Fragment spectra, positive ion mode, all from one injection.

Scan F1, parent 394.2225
> 57.0703	6 C4H9+
> 71.0857	6 C5H11+
> 81.0701	5 C6H9+
> 95.0855	8 C7H11+
> 123.1169	7 C9H15+
> 137.0963	6 C9H13O+
> 149.0965	5 C10H13O+
> 165.0911	100 C10H13O2+
> 189.0918	5 C12H13O2+
> 202.1079	6 C9H16NO4+
> 203.1066	20 C13H15O2+
> 205.1224	5 C13H17O2+
> 283.1685	6 C19H23O2+
> 301.1795	22 C19H25O3+
Call: The ion is C21H32NO6+. RT = 4.4 min

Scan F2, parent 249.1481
> 81.0699	31 C6H9+
> 93.0698	100 C7H9+
> 95.0854	28 C7H11+
> 105.0698	21 C8H9+
> 107.0854	49 C8H11+
> 119.0854	33 C9H11+
> 121.0647	52 C8H9O+
> 121.1011	76 C9H13+
> 133.1011	21 C10H13+
> 135.1167	40 C10H15+
> 153.1273	31 C10H17O+
> 163.1483	20 C12H19+
> 207.1012	32 C12H15O3+
> 231.1409	35
Call: The ion is C15H21O3+. RT = 4.2 min

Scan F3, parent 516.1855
> 95.0855	2
> 109.1008	2
> 123.0441	20 C7H7O2+
> 123.1168	2
> 141.0175	2
> 147.0437	7 C9H7O2+
> 147.0807	3
> 189.0909	88 C12H13O2+
> 190.0945	5
> 199.0213	14
> 213.0910	10 C14H13O2+
> 323.1274	100 C20H19O4+
> 324.1320	9
> 341.2087	6
Call: Likely formula C26H26O10 ([M+NH4]+, ion C26H30NO10+). RT = 4.7 min

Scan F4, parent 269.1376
> 81.0699	28 C6H9+
> 121.0646	50 C8H9O+
> 131.0854	38 C10H11+
> 145.1010	56 C11H13+
> 149.0597	35 C9H9O2+
> 169.1010	39 C13H13+
> 173.0962	58 C12H13O+
> 187.1117	100 C13H15O+
> 189.1269	48 C13H17O+
> 191.1066	65 C12H15O2+
> 205.1222	88 C13H17O2+
> 215.1069	100 C14H15O2+
> 233.1172	89 C14H17O3+
> 251.1274	43 C14H19O4+
Call: Likely formula C14H20O5 ([M+H]+, ion C14H21O5+). RT = 4.0 min

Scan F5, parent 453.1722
> 81.0700	22 C6H9+
> 95.0853	24 C7H11+
> 109.1011	16 C8H13+
> 123.1169	10 C9H15+
> 179.1791	10 C13H23+
> 189.1636	26 C14H21+
> 197.1895	19 C13H25O+
> 199.0211	19 C6H8NaO6+
> 207.1743	37 C14H23O+
> 217.0320	27 C6H10NaO7+
> 225.1856	40 C14H25O2+
> 259.1308	32 C14H20NaO3+
> 277.1405	100 C14H22NaO4+
> 277.1767	56 C15H26NaO3+
Call: Likely formula C20H30O10 ([M+Na]+, ion C20H30NaO10+). RT = 4.3 min

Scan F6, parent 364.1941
> 55.0547	12 C4H7+
> 67.0546	52 C5H7+
> 69.0703	14 C5H9+
> 81.0699	46 C6H9+
> 88.0395	23 C3H6NO2+
> 91.0543	11 C7H7+
> 95.0854	33 C7H11+
> 105.0696	11 C8H9+
> 117.0700	11 C9H9+
> 149.0419	11 C9H9S+
> 160.0757	11 C10H10NO+
> 300.1778	11 C19H26NS+
> 346.1820	55 C20H28NO2S+
> 364.1942	100 C20H30NO3S+ precursor
Call: Tentative composition C20H30NO3S+. RT = 4.8 min

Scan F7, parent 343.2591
> 60.0811	3
> 85.0284	9 C4H5O2+
> 103.0389	3
> 162.1124	100 C7H16NO3+
> 163.1160	4
> 182.1539	23 C11H20NO+
> 200.1643	5 C11H22NO2+
> 284.1850	20 C15H26NO4+
> 343.2590	8 C18H35N2O4+ precursor
Call: Tentative composition C18H35N2O4+. RT = 4.4 min

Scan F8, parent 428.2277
> 81.0699	97 C6H9+
> 85.0285	79 C4H5O2+
> 95.0854	33 C7H11+
> 105.0700	21 C8H9+
> 119.0853	11 C9H11+
> 123.1167	30 C9H15+
> 133.0647	19 C9H9O+
> 133.1010	25 C10H13+
> 135.1163	10 C10H15+
> 159.1165	19 C12H15+
> 161.1327	67 C12H17+
> 189.1636	100 C14H21+
> 217.1585	26 C15H21O+
> 235.1694	21 C15H23O2+
Call: Likely formula C21H30O8 ([M+NH4]+, ion C21H34NO8+). RT = 5.1 min

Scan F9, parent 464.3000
> 76.0394	35 C2H6NO2+
> 95.0856	21 C7H11+
> 133.1012	24 C10H13+
> 209.1327	25 C16H17+
> 227.1428	34 C16H19O+
> 253.1585	26 C18H21O+
> 289.1039	54
> 289.1400	21
> 317.2253	38 C24H29+
> 335.2363	100 C24H31O+
> 353.2478	74 C24H33O2+
> 410.2691	27 C26H36NO3+
> 428.2790	48 C26H38NO4+
> 446.2891	30 C26H40NO5+
Call: Likely formula C26H41NO6 ([M+H]+, ion C26H42NO6+). RT = 4.2 min.
Candidates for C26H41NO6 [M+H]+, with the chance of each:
0.10 CC(CCC(=O)NCC(=O)O)C1CCC2C3C(O)CC4CC(O)CCC4(C)C3CC(=O)C12C (in silico)
0.90 none of these

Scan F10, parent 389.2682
> 197.1323	13 C15H17+
> 209.1322	14 C16H17+
> 227.1433	15 C16H19O+
> 235.1480	16
> 243.1377	19 C16H19O2+
> 245.1534	18 C16H21O2+
> 253.1582	17
> 271.1686	19 C18H23O2+
> 307.2414	18 C23H31+
> 317.2261	26 C24H29+
> 335.2365	65 C24H31O+
> 353.2473	100 C24H33O2+
> 354.2508	14
> 371.2576	35 C24H35O3+
Call: The ion is C24H37O4+. Class: Steroids and steroid derivatives. RT = 4.6 min

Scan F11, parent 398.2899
> 60.0812	29 C3H10N+
> 81.0700	20 C6H9+
> 85.0285	96 C4H5O2+
> 85.0648	14 C5H9O+
> 95.0855	28 C7H11+
> 107.0855	14 C8H11+
> 109.1011	46 C8H13+
> 121.1012	33 C9H13+
> 123.1168	17 C9H15+
> 135.1168	14 C10H15+
> 144.1019	11 C7H14NO2+
> 321.2067	11 C19H29O4+
> 380.2799	50 C22H38NO4+
> 398.2909	100 C22H40NO5+ precursor
Call: CAR 15:2;O, C22H39NO5, [M+H]+; acylcarnitine by its class-specific fragments. The places of the oxygens and of any double bond are not determined. RT = 4.1 min

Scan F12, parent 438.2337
> 95.0854	7 C7H11+
> 135.0800	7 C9H11O+
> 139.0749	6 C8H11O2+
> 149.1324	34 C11H17+
> 153.0910	10 C9H13O2+
> 163.1481	21 C12H19+
> 173.1325	13 C13H17+
> 181.1585	9 C12H21O+
> 191.1430	33 C13H19O+
> 209.1535	80 C13H21O2+
> 227.1638	8 C13H23O3+
> 245.1745	100 C13H25O4+
> 246.1778	6
> 263.1622	10
Call: Likely formula C19H32O10 ([M+NH4]+, ion C19H36NO10+). RT = 4.3 min

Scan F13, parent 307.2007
> 83.0857	4
> 122.0963	34 C8H12N+
> 126.0912	7 C7H12NO+
> 164.1069	9 C10H14NO+
> 182.1175	100 C10H16NO2+
> 183.1211	4
> 247.1801	19 C15H23N2O+
> 289.1901	2
> 307.2002	9 C17H27N2O3+ precursor
Call: Tentative composition C17H27N2O3+. RT = 4.1 min

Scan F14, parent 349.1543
> 81.0697	4 C6H9+
> 91.0544	3
> 113.0597	18 C6H9O2+
> 117.0698	25 C9H9+
> 123.1169	3
> 130.0652	19 C9H8N+
> 132.0808	6 C9H10N+
> 145.0648	100 C10H9O+
> 145.1020	4
> 146.0690	3
> 159.0916	67 C10H11N2+
> 188.0703	43 C11H10NO2+
> 205.0974	6 C11H13N2O2+
> 303.1481	25 C20H19N2O+
Call: Likely formula C21H20N2O3 ([M+H]+, ion C21H21N2O3+). RT = 4.8 min.
Candidates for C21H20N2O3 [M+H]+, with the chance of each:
0.21 O=C(O)C(Cc1c[nH]c2ccccc12)NC(=O)C1CC1c1ccccc1
0.79 none of these

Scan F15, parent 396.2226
> 69.0702	9 C5H9+
> 83.0856	14 C6H11+
> 95.0854	14 C7H11+
> 97.0647	9 C6H9O+
> 107.0856	10 C8H11+
> 109.1013	8 C8H13+
> 111.0805	12 C7H11O+
> 115.0753	7 C6H11O2+
> 121.1010	7 C9H13+
> 125.1324	13 C9H17+
> 129.0906	8 C7H13O2+
> 149.1325	48 C11H17+
> 167.1430	92 C11H19O+
> 185.1536	100 C11H21O2+
Call: Likely formula C17H30O9 ([M+NH4]+, ion C17H34NO9+). RT = 4.2 min

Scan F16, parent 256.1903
> 55.0547	15 C4H7+
> 81.0700	6 C6H9+
> 83.0856	6 C6H11+
> 86.0965	100 C5H12N+
> 97.1012	22 C7H13+
> 116.9970	6
> 125.0961	7 C8H13O+
> 132.1018	79 C6H14NO2+
> 135.0079	7
> 154.9706	12
> 159.0188	9
> 177.0293	15
> 210.1858	6 C13H24NO+
> 256.1901	15 C14H26NO3+ precursor
Call: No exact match. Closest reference: 3-hydroxylauroyl leucine, CCCCCCCCCC(O)CC(=O)NC(CC(C)C)C(=O)O ([M+H-H2O]+ 312.2533), shifted by -56.0626 (-C4H8). Ion formula C14H26NO3+. The formula is firmer than the structure. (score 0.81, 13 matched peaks). RT = 4.9 min

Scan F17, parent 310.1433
> 80.9480	2
> 81.0703	3
> 85.0283	15 C4H5O2+
> 91.0542	2
> 93.0696	2
> 95.0852	3
> 117.0697	40 C9H9+
> 120.0807	93 C8H10N+
> 121.1011	2
> 145.0648	100 C10H9O+
> 146.0681	3
> 166.0862	22 C9H12NO2+
> 264.1379	26 C18H18NO+
Call: Likely formula C19H19NO3 ([M+H]+, ion C19H20NO3+). Class: Carboxylic acids and derivatives. RT = 4.8 min

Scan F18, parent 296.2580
> 61.0400	92
> 67.0546	44 C5H7+
> 69.0701	32 C5H9+
> 81.0699	66 C6H9+
> 85.1013	47 C6H13+
> 95.0854	72 C7H11+
> 107.0854	38 C8H11+
> 109.1012	48 C8H13+
> 113.0958	46 C7H13O+
> 133.1010	32 C10H13+
> 135.1167	31 C10H15+
> 153.1276	29 C10H17O+
> 261.2209	31 C18H29O+
> 279.2308	100 C18H31O2+
Call: The ion is C18H34NO2+. RT = 4.7 min

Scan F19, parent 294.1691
> 139.0748	9 C8H11O2+
> 165.0909	27 C10H13O2+
> 189.0908	15 C12H13O2+
> 203.1063	15 C13H15O2+
> 213.1271	13 C15H17O+
> 215.1064	19 C14H15O2+
> 217.1225	19 C14H17O2+
> 231.1378	100 C15H19O2+
> 232.1416	7
> 241.1224	33 C16H17O2+
> 259.1325	98 C16H19O3+
> 260.1364	8
> 277.1429	100 C16H21O4+
> 278.1460	8
Call: Likely formula C16H20O4 ([M+NH4]+, ion C16H24NO4+). RT = 5.0 min.
Candidates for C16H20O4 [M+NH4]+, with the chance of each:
0.24 CC1=C(C)C(=O)C(CCC2(C)CCC(=O)O2)=C(C)C1=O
0.16 CC(=CCC1=C(C)C(=O)C(C)=C(C)C1=O)CCC(=O)O
0.60 none of these

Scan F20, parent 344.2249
> 77.0057	100 C2H5OS+
> 81.0699	5 C6H9+
> 85.0284	12 C4H5O2+
> 86.0318	2
> 94.0320	91 C2H8NOS+
> 95.0853	4 C7H11+
> 121.1012	2
> 222.1849	8 C14H24NO+
> 226.2161	2
> 239.1465	7 C14H23OS+
Call: The ion is C18H34NO3S+. RT = 4.8 min

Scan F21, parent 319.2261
> 59.0494	13 C3H7O+
> 81.0700	14 C6H9+
> 95.0855	23 C7H11+
> 109.1012	29 C8H13+
> 121.1011	29 C9H13+
> 135.1170	14 C10H15+
> 139.1116	12 C9H15O+
> 147.1166	15 C11H15+
> 165.1276	16 C11H17O+
> 255.2103	50 C19H27+
> 273.2208	65 C19H29O+
> 283.2051	14 C20H27O+
> 301.2154	46 C20H29O2+
> 319.2261	100 C20H31O3+ precursor
Call: The ion is C20H31O3+. Class: Prenol lipids. RT = 4.8 min

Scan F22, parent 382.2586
> 81.0702	13 C6H9+
> 95.0856	27 C7H11+
> 123.1169	9 C9H15+
> 125.0956	9 C8H13O+
> 149.0962	7 C10H13O+
> 165.0908	100 C10H13O2+
> 202.1073	8 C9H16NO4+
> 203.1069	8 C13H15O2+
> 283.1706	16 C19H23O2+
> 294.3390	7
> 301.1792	44 C19H25O3+
> 314.3008	9
> 319.1893	74 C19H27O4+
> 382.2604	24 C21H36NO5+ precursor
Call: The ion is C21H36NO5+. RT = 4.9 min

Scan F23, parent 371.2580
> 81.0699	12 C6H9+
> 93.0697	10 C7H9+
> 95.0854	14 C7H11+
> 109.1010	11 C8H13+
> 114.0663	14
> 133.1010	10 C10H13+
> 147.1168	10 C11H15+
> 197.1324	11 C15H17+
> 243.1376	14 C16H19O2+
> 307.2413	17 C23H31+
> 317.2263	10 C24H29+
> 335.2370	54 C24H31O+
> 353.2480	100 C24H33O2+
> 371.2581	59 C24H35O3+ precursor
Call: The ion is C24H35O3+. RT = 4.6 min

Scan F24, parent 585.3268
> 73.0287	11 C3H5O2+
> 89.0598	21 C4H9O2+
> 145.1015	5 C11H13+
> 147.1165	6 C11H15+
> 159.1169	18 C12H15+
> 161.1322	13 C12H17+
> 173.1331	4 C13H17+
> 213.1644	5 C16H21+
> 337.2535	12
> 355.2232	6
> 355.2633	100 C24H35O2+
> 356.2676	13
> 373.2739	34 C24H37O3+
> 374.2791	5
Call: The ion is C30H49O11+. Class: Steroids and steroid derivatives. RT = 4.4 min.
Candidates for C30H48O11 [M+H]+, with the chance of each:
0.08 hyocholate 6-O-(beta-glucuronate), CC(CCC(=O)O)C1CCC2C3C(O)C(OC4OC(C(=O)O)C(O)C(O)C4O)C4CC(O)CCC4(C)C3CCC12C
0.06 CC(CCC(=O)O)C1CCC2C3C(OC4OC(C(=O)O)C(O)C(O)C4O)C(O)C4CC(O)CCC4(C)C3CCC12C
0.86 none of these

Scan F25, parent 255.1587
> 81.0701	35 C6H9+
> 95.0855	40 C7H11+
> 98.9864	27
> 116.9969	29
> 121.0646	32 C8H9O+
> 135.0074	28
> 152.9738	63
> 159.0190	50
> 170.9844	41
> 173.1324	64 C13H17+
> 177.0295	90
> 194.9956	41
> 201.1271	53 C14H17O+
> 219.1379	100 C14H19O2+
Call: The ion is C14H23O4+. RT = 4.2 min

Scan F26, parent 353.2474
> 95.0853	13 C7H11+
> 143.0854	25 C11H11+
> 145.1008	17 C11H13+
> 209.1320	15 C16H17+
> 225.1640	17 C17H21+
> 235.1478	48 C18H19+
> 243.1378	18 C16H19O2+
> 245.1534	23 C16H21O2+
> 253.1584	43 C18H21O+
> 271.1686	52 C18H23O2+
> 297.1835	21 C20H25O2+
> 317.2265	29 C24H29+
> 335.2365	50 C24H31O+
> 353.2475	100 C24H33O2+ precursor
Call: The ion is C24H33O2+. May be an in-source fragment of F23. RT = 4.6 min

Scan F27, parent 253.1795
> 81.0700	27 C6H9+
> 95.0855	29 C7H11+
> 107.0855	27 C8H11+
> 119.0855	44 C9H11+
> 121.1011	40 C9H13+
> 133.1010	65 C10H13+
> 137.0959	34 C9H13O+
> 147.1167	43 C11H15+
> 149.1326	70 C11H17+
> 173.1323	100 C13H17+
> 175.1480	35 C13H19+
> 189.1635	49
> 217.1591	37 C15H21O+
> 235.1693	94 C15H23O2+
Call: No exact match. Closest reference: 5-hydroxyculmorin, CC1(C)C(O)CCC2(C)C3C(O)CC2(C)C(O)C31 ([M+H-H2O]+ 237.1849), shifted by +15.9949 (+O). Ion formula C15H25O3+. The scaffold is a hypothesis. RT = 4.2 min

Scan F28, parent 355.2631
> 81.0700	13 C6H9+
> 93.0697	12 C7H9+
> 95.0852	12 C7H11+
> 105.0698	10 C8H9+
> 107.0855	15 C8H11+
> 109.1010	9 C8H13+
> 133.1012	12 C10H13+
> 135.1166	10 C10H15+
> 145.1013	12 C11H13+
> 147.1168	13 C11H15+
> 153.1274	27 C10H17O+
> 159.1169	15 C12H15+
> 213.1636	17 C16H21+
> 355.2632	100 C24H35O2+ precursor
Call: The ion is C24H35O2+. Class: Steroids and steroid derivatives. RT = 4.3 min

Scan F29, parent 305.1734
> 95.0854	5 C7H11+
> 109.1013	8 C8H13+
> 135.0803	5 C9H11O+
> 151.0753	100 C9H11O2+
> 175.0751	6 C11H11O2+
> 177.0908	26 C11H13O2+
> 189.0914	12 C12H13O2+
> 191.1065	15 C12H15O2+
> 203.1064	5 C13H15O2+
> 259.1327	6 C16H19O3+
> 259.1685	5 C17H23O2+
> 269.1527	5 C18H21O2+
> 287.1636	14 C18H23O3+
> 305.1759	13 C18H25O4+ precursor
Call: The ion is C18H25O4+. RT = 5.0 min

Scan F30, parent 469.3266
> 61.0400	57
> 81.0700	3
> 85.0284	3
> 95.0854	3
> 145.1007	3
> 159.1162	4
> 213.1635	6 C16H21+
> 241.1954	4 C18H25+
> 319.2408	3
> 337.2524	9 C24H33O+
> 355.2631	100 C24H35O2+
> 356.2663	14
> 373.2736	19 C24H37O3+
> 374.2791	3
Call: Likely formula C25H41NO6 ([M+NH4]+, ion C25H45N2O6+). RT = 4.3 min.
Candidates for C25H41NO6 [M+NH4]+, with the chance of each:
0.22 CC(CCC(=O)O)C1CCC2C3C(O)CC4CC(OC(N)=O)CCC4(C)C3CC(O)C12C (in silico)
0.78 none of these

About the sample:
Source: Homo sapiens
Mass spectrometer: Q Exactive
Preparation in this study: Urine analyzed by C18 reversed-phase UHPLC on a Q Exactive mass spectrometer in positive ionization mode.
Method: C18 RP-UHPLC positive mode, Q Exactive
Material: urine
Clinical group: type 1 diabetes
Data set: SEED Grants - - Urine
